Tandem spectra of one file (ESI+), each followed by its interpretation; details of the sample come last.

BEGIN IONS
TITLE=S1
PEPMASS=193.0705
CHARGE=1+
55.054 20 C4H7+
65.039 28 C5H5+
67.054 30 C5H7+
69.033 44 C4H5O+
83.049 100 C5H7O+
85.028 18 C4H5O2+
93.034 19 C6H5O+
95.049 75 C6H7O+ loss of CH6O5
105.045 22
111.044 72 C6H7O2+ loss of CH6O4
129.054 36 C6H9O3+ loss of CH2O2 + H2O
139.039 22 C7H7O3+ loss of 3 H2O
147.065 15 C6H11O4+ loss of CH2O2
157.050 11
END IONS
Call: Quinic acid, C7H12O6, [M+H]+, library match (level 2). SMILES O=C(O)C1(O)CC(O)C(O)C(O)C1 No standard was run, so an isomer is possible. Belongs to Organic oxygen compounds / Organooxygen compounds. RT = 2.6 min CE 60.

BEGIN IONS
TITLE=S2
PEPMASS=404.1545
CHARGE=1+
69.034 9 C4H5O+
78.034 40 C5H4N+
80.049 12 C5H6N+
81.033 17 C5H5O+
85.028 8 C4H5O2+
96.044 9 C5H6NO+
97.028 4 C5H5O2+
106.029 49 C6H4NO+
109.028 7 C6H5O2+
124.039 100 C6H6NO2+
127.039 4 C6H7O3+
250.072 10
268.081 30 C12H14NO6+
404.154 7 C17H26NO10+ precursor
END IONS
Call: The ion is C17H26NO10+. Confidence 0.98. RT = 2.6 min CE 60.

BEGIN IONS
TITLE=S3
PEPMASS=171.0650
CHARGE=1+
53.939 17
65.038 54 C5H5+
68.997 23 C3HO2+
72.044 13
81.033 32 C5H5O+ loss of C3H6O3
83.049 16 C5H7O+ loss of C3H4O3
107.013 15
111.044 93 C6H7O2+ loss of C2H4O2
121.040 19
128.986 19
139.039 100 C7H7O3+ loss of CH4O
143.002 23
153.018 24
157.018 29
END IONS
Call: C8H11O4+; most likely C8H10O4 as [M+H]+. No structure assigned. Confidence 0.99. RT = 2.6 min CE 60.

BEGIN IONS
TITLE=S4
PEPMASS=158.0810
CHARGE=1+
56.965 1
70.065 100 C4H8N+ loss of C3H4O3
84.960 5
112.076 22 C6H10NO+ loss of CH2O2
116.070 11 C5H10NO2+ loss of C2H2O
129.986 1
130.982 2
140.071 1
144.997 1
158.081 3 C7H12NO3+ precursor
END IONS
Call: The ion is C7H12NO3+. Likely class: Carboxylic acids and derivatives. Confidence 1.00. RT = 2.7 min CE 60.

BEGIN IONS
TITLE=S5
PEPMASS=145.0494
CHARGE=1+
55.935 35
57.034 23 C3H5O+ loss of C3H4O3
62.929 20
69.033 57 C4H5O+ loss of C2H4O3
71.049 43 C4H7O+ loss of C2H2O3
81.034 28 C5H5O+ loss of CH2O2 + H2O
85.028 57 C4H5O2+ loss of C2H4O2
85.065 81
97.029 20 C5H5O2+ loss of CH4O2
99.044 100 C5H7O2+ loss of CH2O2
116.966 22
127.039 29 C6H7O3+ loss of H2O
130.982 77
145.050 29 C6H9O4+ precursor
END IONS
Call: The ion is C6H9O4+. Confidence 1.00. RT = 2.7 min CE 60.

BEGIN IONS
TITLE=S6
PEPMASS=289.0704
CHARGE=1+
65.038 42 C5H5+
67.054 11 C5H7+
68.997 14 C3HO2+
89.038 24 C7H5+
93.033 22 C6H5O+
95.049 16 C6H7O+
107.049 16 C7H7O+
111.044 43 C6H7O2+
123.044 95 C7H7O2+
127.039 54 C6H7O3+
135.044 100 C8H7O2+
139.039 42 C7H7O3+
149.023 13 C8H5O3+
151.039 22 C8H7O3+
END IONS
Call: C15H13O6+; most likely C15H12O6 as [M+H]+. No structure assigned. Confidence 0.92. RT = 2.7 min CE 60.
Structure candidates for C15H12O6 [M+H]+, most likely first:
0.12 2-(3,4-dihydroxyphenyl)-2H-chromene-3,5,7-triol, OC1=Cc2c(O)cc(O)cc2OC1c1ccc(O)c(O)c1
0.06 Oc1ccc2c(c1)OC1c3c(O)cc(O)cc3OC2C1O
0.05 2-(2,6-dihydroxyphenyl)-5,7-dihydroxy-4H-chromen-3-one, O=C1Cc2c(O)cc(O)cc2OC1c1c(O)cccc1O
0.77 not listed

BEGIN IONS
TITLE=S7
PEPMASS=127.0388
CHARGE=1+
53.039 14 C4H5+ loss of C2H2O3
55.018 5 C3H3O+ loss of C3H4O2
55.934 5
69.033 17 C4H5O+ loss of C2H2O2
71.049 3 C4H7O+ loss of C2O2
79.054 2
81.033 53 C5H5O+ loss of CH2O2
81.070 5
85.065 3
97.028 4 C5H5O2+ loss of CH2O
99.044 4 C5H7O2+ loss of CO
109.028 65 C6H5O2+ loss of H2O
113.019 2
127.039 100 C6H7O3+ precursor
END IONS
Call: The ion is C6H7O3+. Likely class: Organooxygen compounds. Confidence 1.00. RT = 2.7 min CE 60.

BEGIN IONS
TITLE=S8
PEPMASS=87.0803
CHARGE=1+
53.002 7
59.049 6 C3H7O+ loss of C2H4
69.033 10
69.040 3
69.070 100 C5H9+ loss of H2O
87.080 33 C5H11O+ precursor
END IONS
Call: C5H11O+; most likely C5H10O as [M+H]+. No structure assigned. Confidence 0.99. RT = 2.7 min CE 60.
Structure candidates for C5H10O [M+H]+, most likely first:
0.25 Cyclopentanol, OC1CCCC1
0.05 2-Methyltetrahydrofuran, CC1CCCO1
0.04 Isoprenol, C=C(C)CCO
0.03 Tetrahydropyran, C1CCOCC1
0.63 not listed

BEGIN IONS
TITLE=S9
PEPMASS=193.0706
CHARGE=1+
55.054 23 C4H7+
65.039 38 C5H5+
67.054 38 C5H7+
69.033 60 C4H5O+
83.049 100 C5H7O+
85.028 18 C4H5O2+
93.033 20 C6H5O+
95.049 79 C6H7O+ loss of CH6O5
105.045 22
111.044 76 C6H7O2+ loss of CH6O4
129.055 50 C6H9O3+ loss of CH2O2 + H2O
139.039 25 C7H7O3+ loss of 3 H2O
147.065 18 C6H11O4+ loss of CH2O2
157.050 13 C7H9O4+ loss of 2 H2O
END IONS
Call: Level 2: Quinic acid | C7H12O6 | [M+H]+ | O=C(O)C1(O)CC(O)C(O)C(O)C1. Compound class: Organooxygen compounds. RT = 2.8 min CE 60.

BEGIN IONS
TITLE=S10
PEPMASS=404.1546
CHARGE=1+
53.039 3
69.033 8 C4H5O+
78.034 34 C5H4N+
80.049 12 C5H6N+
81.033 13 C5H5O+
85.028 5 C4H5O2+
96.044 13 C5H6NO+
97.028 4
106.029 38 C6H4NO+
109.029 5 C6H5O2+
124.039 100 C6H6NO2+
250.071 9
268.081 26 C12H14NO6+
404.153 22 C17H26NO10+ precursor
END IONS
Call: The ion is C17H26NO10+. Confidence 0.98. RT = 2.8 min CE 60.

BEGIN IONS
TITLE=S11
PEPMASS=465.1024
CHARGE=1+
55.018 18 C3H3O+
85.028 13 C4H5O2+
91.054 12 C7H7+
123.044 100 C7H7O2+
141.018 13 C6H5O4+
147.044 11 C9H7O2+
151.039 12 C8H7O3+
165.018 17 C8H5O4+
179.034 14 C9H7O4+
183.029 31 C8H7O5+
223.024 11 C10H7O6+
233.045 15
249.039 16 C12H9O6+
267.050 35 C12H11O7+
END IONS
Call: The ion is C21H21O12+. Confidence 1.00. RT = 2.8 min CE 60.

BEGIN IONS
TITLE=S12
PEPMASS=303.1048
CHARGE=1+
85.028 6 C4H5O2+
89.039 8 C7H5+
91.054 6 C7H7+
105.044 6
123.044 8 C7H7O2+
141.052 27 C5H10NaO3+
145.029 6 C9H5O2+
147.044 6 C9H7O2+
151.039 11 C8H7O3+
179.990 4
185.042 12 C6H10NaO5+
203.052 100 C6H12NaO6+
247.023 7
303.105 45 C11H20NaO8+ precursor
END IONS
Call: C11H20NaO8+; most likely C11H20O8 as [M+Na]+. No structure assigned. Confidence 0.94. RT = 2.8 min CE 60.

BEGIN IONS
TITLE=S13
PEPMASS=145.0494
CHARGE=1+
55.018 21 C3H3O+ loss of C3H6O3
55.935 22
62.929 26
69.033 57 C4H5O+ loss of C2H4O3
71.049 48 C4H7O+ loss of C2H2O3
81.034 30 C5H5O+ loss of CH2O2 + H2O
81.070 23
85.028 67 C4H5O2+ loss of C2H4O2
85.065 66
99.044 100 C5H7O2+ loss of CH2O2
121.966 25
127.039 37 C6H7O3+ loss of H2O
130.982 60
145.050 32 C6H9O4+ precursor
END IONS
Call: The ion is C6H9O4+. Confidence 1.00. RT = 2.8 min CE 60.

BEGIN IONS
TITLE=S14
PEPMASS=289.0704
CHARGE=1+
65.038 38 C5H5+
68.997 15 C3HO2+
89.039 22 C7H5+
93.033 15 C6H5O+
95.049 19 C6H7O+
107.049 16 C7H7O+
111.044 36 C6H7O2+
123.044 100 C7H7O2+
127.039 14 C6H7O3+
135.044 84 C8H7O2+
139.039 45 C7H7O3+
151.039 22 C8H7O3+
163.039 14 C9H7O3+
245.044 17 C13H9O5+ loss of C2H4O
END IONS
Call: C15H13O6+; most likely C15H12O6 as [M+H]+. No structure assigned. Confidence 0.99. RT = 2.9 min CE 60.
Structure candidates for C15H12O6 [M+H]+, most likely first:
0.11 2-(3,4-dihydroxyphenyl)-2H-chromene-3,5,7-triol, OC1=Cc2c(O)cc(O)cc2OC1c1ccc(O)c(O)c1
0.03 O=C1Oc2cc(O)cc(O)c2CC1c1ccc(O)cc1O
0.03 2-(2,6-dihydroxyphenyl)-5,7-dihydroxy-4H-chromen-3-one, O=C1Cc2c(O)cc(O)cc2OC1c1c(O)cccc1O
0.83 not listed

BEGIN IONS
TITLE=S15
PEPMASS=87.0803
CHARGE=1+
53.002 8
54.022 2
57.070 4
69.033 11
69.070 100 C5H9+ loss of H2O
70.099 3
87.080 28 C5H11O+ precursor
END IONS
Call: C5H11O+; most likely C5H10O as [M+H]+. No structure assigned. Confidence 0.99. RT = 2.9 min CE 60.
Structure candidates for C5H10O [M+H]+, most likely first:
0.25 Cyclopentanol, OC1CCCC1
0.05 2-Methyltetrahydrofuran, CC1CCCO1
0.04 Isoprenol, C=C(C)CCO
0.03 Tetrahydropyran, C1CCOCC1
0.63 not listed

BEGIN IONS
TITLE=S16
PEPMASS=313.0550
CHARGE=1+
55.018 17 C3H3O+
65.039 15 C5H5+
68.997 15 C3HO2+
91.055 22 C7H7+
121.029 23 C7H5O2+
149.023 17 C8H5O3+
151.039 22 C8H7O3+
165.018 100 C8H5O4+
177.018 27 C9H5O4+
183.029 37 C8H7O5+
223.025 24
233.045 35 C12H9O5+ loss of CH4O4
236.815 16
277.036 21
END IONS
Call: The ion is C13H13O9+. Confidence 0.99. RT = 2.9 min CE 60.

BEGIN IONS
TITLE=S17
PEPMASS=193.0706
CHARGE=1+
55.054 17 C4H7+
65.039 32 C5H5+
67.054 30 C5H7+
69.033 50 C4H5O+
83.049 100 C5H7O+
85.028 15 C4H5O2+
93.033 19 C6H5O+
95.049 79 C6H7O+ loss of CH6O5
105.045 18
111.044 68 C6H7O2+ loss of CH6O4
121.028 10 C7H5O2+ loss of H8O4
129.054 43 C6H9O3+ loss of CH2O2 + H2O
139.039 21 C7H7O3+ loss of 3 H2O
147.065 17 C6H11O4+ loss of CH2O2
END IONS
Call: Putatively Quinic acid (C7H12O6, [M+H]+): O=C(O)C1(O)CC(O)C(O)C(O)C1. Belongs to Organic oxygen compounds > Organooxygen compounds. RT = 2.9 min CE 60.

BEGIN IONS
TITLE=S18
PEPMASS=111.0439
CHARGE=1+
53.039 9 C4H5+ loss of C2H2O2
55.018 10 C3H3O+ loss of C3H4O
55.054 75 C4H7+ loss of C2O2
60.987 21
65.038 31 C5H5+ loss of CH2O2
67.054 11 C5H7+ loss of CO2
69.033 14 C4H5O+ loss of C2H2O
70.029 6
78.997 51
83.049 100 C5H7O+ loss of CO
93.013 16
93.033 11 C6H5O+ loss of H2O
97.008 92
111.044 78 C6H7O2+ precursor
END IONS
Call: The ion is C6H7O2+. Possibly formed in the source. Confidence 1.00. RT = 2.9 min CE 60.

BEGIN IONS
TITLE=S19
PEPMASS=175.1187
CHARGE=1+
60.056 18
70.065 100 C4H8N+
83.049 8
98.960 5
111.044 5
116.070 12 C5H10NO2+ loss of CH5N3
116.972 14
117.979 10
130.097 7 C5H12N3O+ loss of CH3NO
132.979 5
146.994 7
158.093 5 C6H12N3O2+ loss of NH3
161.010 8
175.119 20 C6H15N4O2+ precursor
END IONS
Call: Formula C6H14N4O2, ion [M+H]+. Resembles Arginine (N=C(N)NCCCC(N)C(=O)O) but not peak for peak; possibly an isomer. Belongs to Organic acids and derivatives / Carboxylic acids and derivatives. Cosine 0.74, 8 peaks. RT = 2.9 min CE 60.

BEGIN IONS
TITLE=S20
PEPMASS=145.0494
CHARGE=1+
55.018 27 C3H3O+ loss of C3H6O3
62.929 36
67.054 24 C5H7+ loss of CH2O4
69.033 57 C4H5O+ loss of C2H4O3
71.049 41 C4H7O+ loss of C2H2O3
81.034 22 C5H5O+ loss of CH2O2 + H2O
85.028 70 C4H5O2+ loss of C2H4O2
85.065 100
97.028 28 C5H5O2+ loss of CH4O2
99.044 90 C5H7O2+ loss of CH2O2
121.966 29
127.039 35 C6H7O3+ loss of H2O
130.982 34
145.049 30 C6H9O4+ precursor
END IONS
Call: The ion is C6H9O4+. Confidence 1.00. RT = 3.0 min CE 60.

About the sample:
Organism or sample type: Quercus ilex
Acquired on: Thermo Q Exactive Orbitrap
Sample metadata: method: positive mode; time: day 12; material: leaf; treatment: control (watered, not inoculated); chromatography: Reversed phase; ACQUITY UPLC BEH C18 (100 x 2.1mm,1.7um)
Study: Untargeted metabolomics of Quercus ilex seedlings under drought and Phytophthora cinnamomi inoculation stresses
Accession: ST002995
